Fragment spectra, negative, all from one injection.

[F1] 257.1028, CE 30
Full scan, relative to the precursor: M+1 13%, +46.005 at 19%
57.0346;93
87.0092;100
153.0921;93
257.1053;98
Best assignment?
Composition C12H17O6-; not identified further. (p = 0.96). Elutes at 14.8 min.
Fragment ions: 57.0346: C3H5O-; 87.0092: C3H3O3-; 153.0921: C9H13O2-; 257.1053: precursor

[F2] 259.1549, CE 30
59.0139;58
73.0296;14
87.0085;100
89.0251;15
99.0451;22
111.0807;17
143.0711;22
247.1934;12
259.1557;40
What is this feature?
Composition C13H23O5-; not identified further. (p = 1.00). Elutes at 14.8 min.
Fragment ions: 59.0139: C2H3O2-; 73.0296: C3H5O2-; 87.0085: C3H3O3-; 89.0251: C3H5O3-; 99.0451: C5H7O2-; 111.0807: C7H11O-; 143.0711: C7H11O3-; 259.1557: precursor

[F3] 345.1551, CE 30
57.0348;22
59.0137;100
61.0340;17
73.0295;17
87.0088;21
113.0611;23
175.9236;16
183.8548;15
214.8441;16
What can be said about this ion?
Composition C16H25O8-; not identified further. (p = 0.97). Elutes at 14.8 min.
Fragment ions: 57.0348: C3H5O-; 59.0137: C2H3O2-; 73.0295: C3H5O2-; 87.0088: C3H3O3-; 113.0611: C6H9O2-

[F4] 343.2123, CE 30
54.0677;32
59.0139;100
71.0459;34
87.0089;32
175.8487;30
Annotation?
Composition C18H31O6-; not identified further. (p = 0.94). Elutes at 14.8 min.
Fragment ions: 59.0139: C2H3O2-; 87.0089: C3H3O3-

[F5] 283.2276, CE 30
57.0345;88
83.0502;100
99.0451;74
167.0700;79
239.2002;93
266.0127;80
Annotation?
Composition C17H31O3-; not identified further. (p = 0.98). Elutes at 14.8 min.
Fragment ions: 57.0345: C3H5O-; 83.0502: C5H7O-; 99.0451: C5H7O2-

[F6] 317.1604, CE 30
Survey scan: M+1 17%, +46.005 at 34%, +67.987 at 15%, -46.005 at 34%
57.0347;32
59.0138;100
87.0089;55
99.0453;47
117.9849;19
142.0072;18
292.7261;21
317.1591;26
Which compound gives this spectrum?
Composition C15H25O7-; not identified further. (p = 0.94). Elutes at 14.8 min.
Fragment ions: 57.0347: C3H5O-; 59.0138: C2H3O2-; 87.0089: C3H3O3-; 99.0453: C5H7O2-; 317.1591: precursor

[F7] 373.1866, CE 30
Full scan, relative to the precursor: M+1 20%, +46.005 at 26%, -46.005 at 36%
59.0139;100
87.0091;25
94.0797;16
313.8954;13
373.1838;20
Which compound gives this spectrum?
Composition C18H29O8-; not identified further. (p = 0.92). Elutes at 14.8 min.
Fragment ions: 59.0139: C2H3O2-; 87.0091: C3H3O3-; 373.1838: precursor

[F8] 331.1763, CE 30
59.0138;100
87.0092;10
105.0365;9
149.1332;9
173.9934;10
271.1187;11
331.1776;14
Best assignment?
Composition C16H27O7-; not identified further. (p = 0.98). Elutes at 14.8 min.
Fragment ions: 59.0138: C2H3O2-; 87.0092: C3H3O3-; 149.1332: C11H17-; 271.1187: C13H19O6- (loss of C3H8O); 331.1776: precursor

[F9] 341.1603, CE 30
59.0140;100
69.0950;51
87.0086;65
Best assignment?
Composition C17H25O7-; not identified further. (p = 0.93). Elutes at 14.8 min.
Fragment ions: 59.0140: C2H3O2-; 87.0086: C3H3O3-

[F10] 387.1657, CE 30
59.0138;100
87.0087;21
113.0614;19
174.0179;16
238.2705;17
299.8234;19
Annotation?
Composition C18H27O9-; not identified further. (p = 0.99). Elutes at 14.8 min.
Fragment ions: 59.0138: C2H3O2-; 87.0087: C3H3O3-; 113.0614: C6H9O2-; 174.0179: C6H6O6-•

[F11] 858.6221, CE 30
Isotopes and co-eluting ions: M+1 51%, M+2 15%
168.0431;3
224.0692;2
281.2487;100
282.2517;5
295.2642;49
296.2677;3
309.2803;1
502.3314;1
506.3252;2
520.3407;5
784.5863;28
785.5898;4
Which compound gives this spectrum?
Lipid: PC 18:1_19:1 (C45H86NO8P, [M+CH3COO]-). Double-bond positions are not determined. Elutes at 14.8 min.
Fragment ions: 281.2487: C18H33O2-; 295.2642: C19H35O2-; 520.3407: C26H51NO7P-; 784.5863: C44H83NO8P- (loss of C3H6O2)

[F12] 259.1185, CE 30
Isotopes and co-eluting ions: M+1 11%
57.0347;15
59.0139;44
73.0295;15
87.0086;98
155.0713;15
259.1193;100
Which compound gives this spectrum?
Composition C12H19O6-; not identified further. (p = 0.99). Elutes at 14.8 min.
Fragment ions: 57.0347: C3H5O-; 59.0139: C2H3O2-; 73.0295: C3H5O2-; 87.0086: C3H3O3-; 155.0713: C8H11O3-; 259.1193: precursor

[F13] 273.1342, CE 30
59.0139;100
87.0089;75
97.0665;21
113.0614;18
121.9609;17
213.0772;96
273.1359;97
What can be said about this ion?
Composition C13H21O6-; not identified further. (p = 1.00). Elutes at 14.8 min.
Fragment ions: 59.0139: C2H3O2-; 87.0089: C3H3O3-; 97.0665: C6H9O-; 113.0614: C6H9O2-; 213.0772: C10H13O5- (loss of C3H8O); 273.1359: precursor

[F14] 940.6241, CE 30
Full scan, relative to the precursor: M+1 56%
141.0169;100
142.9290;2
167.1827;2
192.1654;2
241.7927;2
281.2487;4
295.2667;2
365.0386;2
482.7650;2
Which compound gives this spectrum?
Not annotated. Elutes at 14.8 min.

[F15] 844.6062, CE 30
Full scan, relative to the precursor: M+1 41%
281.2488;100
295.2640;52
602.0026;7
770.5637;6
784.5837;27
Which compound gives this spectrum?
PC 18:1_19:1, C45H86NO8P, [M+HCOO]-; phosphatidylcholine by its class-specific fragments. Elutes at 14.8 min.
Fragment ions: 281.2488: C18H33O2-; 295.2640: C19H35O2-

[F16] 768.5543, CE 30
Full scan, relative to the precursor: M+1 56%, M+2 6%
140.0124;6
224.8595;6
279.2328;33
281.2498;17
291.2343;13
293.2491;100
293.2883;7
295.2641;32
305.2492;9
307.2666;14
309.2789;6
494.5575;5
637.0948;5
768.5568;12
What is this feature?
phosphatidylethanolamine; PE 19:1_19:2; C43H80NO8P; [M-H]-. Elutes at 14.8 min.
Fragment ions: 140.0124: C2H7NO4P-; 279.2328: C18H31O2-; 293.2491: C19H33O2-; 295.2641: C19H35O2-; 305.2492: C20H33O2-; 309.2789: C20H37O2-; 768.5568: precursor

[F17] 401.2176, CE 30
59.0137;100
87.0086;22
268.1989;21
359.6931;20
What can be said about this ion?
Composition C20H33O8-; not identified further. (p = 0.96). Elutes at 14.8 min.
Fragment ions: 59.0137: C2H3O2-; 87.0086: C3H3O3-

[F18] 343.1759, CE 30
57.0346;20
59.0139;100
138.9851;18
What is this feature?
Composition C17H27O7-; not identified further. (p = 0.92). Elutes at 14.8 min.
Fragment ions: 57.0346: C3H5O-; 59.0139: C2H3O2-

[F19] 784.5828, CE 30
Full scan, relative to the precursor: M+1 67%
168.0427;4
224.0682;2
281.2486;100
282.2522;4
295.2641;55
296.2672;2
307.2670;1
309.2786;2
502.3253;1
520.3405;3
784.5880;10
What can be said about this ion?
Ion C44H83NO8P-, likely [M-H]- of C44H84NO8P; structure open. (p = 0.99). Elutes at 14.8 min.
Fragment ions: 168.0427: C4H11NO4P-; 281.2486: C18H33O2-; 295.2641: C19H35O2-; 784.5880: precursor

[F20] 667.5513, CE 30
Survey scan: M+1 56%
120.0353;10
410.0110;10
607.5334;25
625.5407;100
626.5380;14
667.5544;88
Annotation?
Unknown. Elutes at 14.8 min.

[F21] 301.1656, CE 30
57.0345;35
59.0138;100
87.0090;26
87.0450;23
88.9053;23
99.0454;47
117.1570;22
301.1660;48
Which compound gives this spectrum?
Composition C15H25O6-; not identified further. (p = 0.99). Elutes at 14.8 min.
Fragment ions: 57.0345: C3H5O-; 59.0138: C2H3O2-; 87.0090: C3H3O3-; 87.0450: C4H7O2-; 99.0454: C5H7O2-; 301.1660: precursor

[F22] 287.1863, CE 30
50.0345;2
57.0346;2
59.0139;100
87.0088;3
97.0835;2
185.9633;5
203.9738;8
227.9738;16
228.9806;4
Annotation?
Composition C15H27O5-; not identified further. Another ion of the same compound would help confirm this. (p = 0.94). Elutes at 14.8 min.
Fragment ions: 59.0139: C2H3O2-

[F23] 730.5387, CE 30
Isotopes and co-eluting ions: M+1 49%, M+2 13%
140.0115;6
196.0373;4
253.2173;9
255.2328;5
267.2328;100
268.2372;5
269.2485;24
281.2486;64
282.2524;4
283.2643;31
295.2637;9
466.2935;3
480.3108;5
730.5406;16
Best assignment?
PE 35:1, C40H78NO8P, [M-H]-; phosphatidylethanolamine by its class-specific fragments. Sum composition; the individual chains are not resolved. Elutes at 14.8 min.
Fragment ions: 140.0115: C2H7NO4P-; 196.0373: C5H11NO5P-; 253.2173: C16H29O2-; 255.2328: C16H31O2-; 267.2328: C17H31O2-; 269.2485: C17H33O2-; 281.2486: C18H33O2-; 283.2643: C18H35O2-; 295.2637: C19H35O2-; 480.3108: C23H47NO7P-; 730.5406: precursor

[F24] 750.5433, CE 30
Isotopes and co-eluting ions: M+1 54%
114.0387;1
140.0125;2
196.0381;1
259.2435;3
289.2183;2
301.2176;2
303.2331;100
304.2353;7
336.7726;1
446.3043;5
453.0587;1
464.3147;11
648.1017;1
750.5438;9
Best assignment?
Ion C43H77NO7P-, likely [M-H]- of C43H78NO7P; structure open. Class: Glycerophospholipids. (p = 0.98). Elutes at 14.8 min.
Fragment ions: 303.2331: C20H31O2-; 446.3043: C23H45NO5P-; 464.3147: C23H47NO6P-; 750.5438: precursor

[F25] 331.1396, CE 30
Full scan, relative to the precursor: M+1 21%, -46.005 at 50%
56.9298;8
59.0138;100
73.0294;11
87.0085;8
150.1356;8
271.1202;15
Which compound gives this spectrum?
Composition C15H23O8-; not identified further. (p = 0.99). Elutes at 14.8 min.
Fragment ions: 59.0138: C2H3O2-; 73.0294: C3H5O2-; 87.0085: C3H3O3-

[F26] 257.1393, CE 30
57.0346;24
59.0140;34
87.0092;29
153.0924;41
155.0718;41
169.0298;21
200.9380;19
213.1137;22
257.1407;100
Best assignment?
Composition C13H21O5-; not identified further. (p = 1.00). Elutes at 14.8 min.
Fragment ions: 57.0346: C3H5O-; 59.0140: C2H3O2-; 87.0092: C3H3O3-; 153.0924: C9H13O2-; 155.0718: C8H11O3-; 213.1137: C11H17O4- (loss of C2H4O); 257.1407: precursor

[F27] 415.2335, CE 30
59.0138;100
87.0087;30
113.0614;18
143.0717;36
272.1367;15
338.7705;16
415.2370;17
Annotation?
Composition C21H35O8-; not identified further. (p = 0.98). Elutes at 14.8 min.
Fragment ions: 59.0138: C2H3O2-; 87.0087: C3H3O3-; 113.0614: C6H9O2-; 143.0717: C7H11O3-; 415.2370: precursor

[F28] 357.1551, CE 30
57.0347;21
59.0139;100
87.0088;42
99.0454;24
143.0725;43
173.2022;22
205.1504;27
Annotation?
Composition C17H25O8-; not identified further. (p = 0.96). Elutes at 14.9 min.
Fragment ions: 57.0347: C3H5O-; 59.0139: C2H3O2-; 87.0088: C3H3O3-; 99.0454: C5H7O2-

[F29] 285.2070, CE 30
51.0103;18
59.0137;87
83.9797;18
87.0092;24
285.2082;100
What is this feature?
Composition C16H29O4-; not identified further. (p = 0.97). Elutes at 14.9 min.
Fragment ions: 59.0137: C2H3O2-; 87.0092: C3H3O3-; 285.2082: precursor

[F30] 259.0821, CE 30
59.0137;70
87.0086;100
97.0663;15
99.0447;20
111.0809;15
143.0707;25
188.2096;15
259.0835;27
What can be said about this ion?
Composition C11H15O7-; not identified further. (p = 0.99). Elutes at 14.9 min.
Fragment ions: 59.0137: C2H3O2-; 87.0086: C3H3O3-; 97.0663: C6H9O-; 99.0447: C5H7O2-; 111.0809: C7H11O-; 143.0707: C7H11O3-; 259.0835: precursor

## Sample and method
Organism: Caenorhabditis elegans
MS platform: Thermo Orbitrap ID-X Tribrid
Preparation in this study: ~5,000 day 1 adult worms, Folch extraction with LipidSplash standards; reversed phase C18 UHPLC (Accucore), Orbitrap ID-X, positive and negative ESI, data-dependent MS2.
Method: negative mode lipidomics, C18
Medium: NGM plates with OP50, 51 mM NaCl
Time: day 1 adult
Material: whole worms (day 1 adults)
Genotype: wild type
Data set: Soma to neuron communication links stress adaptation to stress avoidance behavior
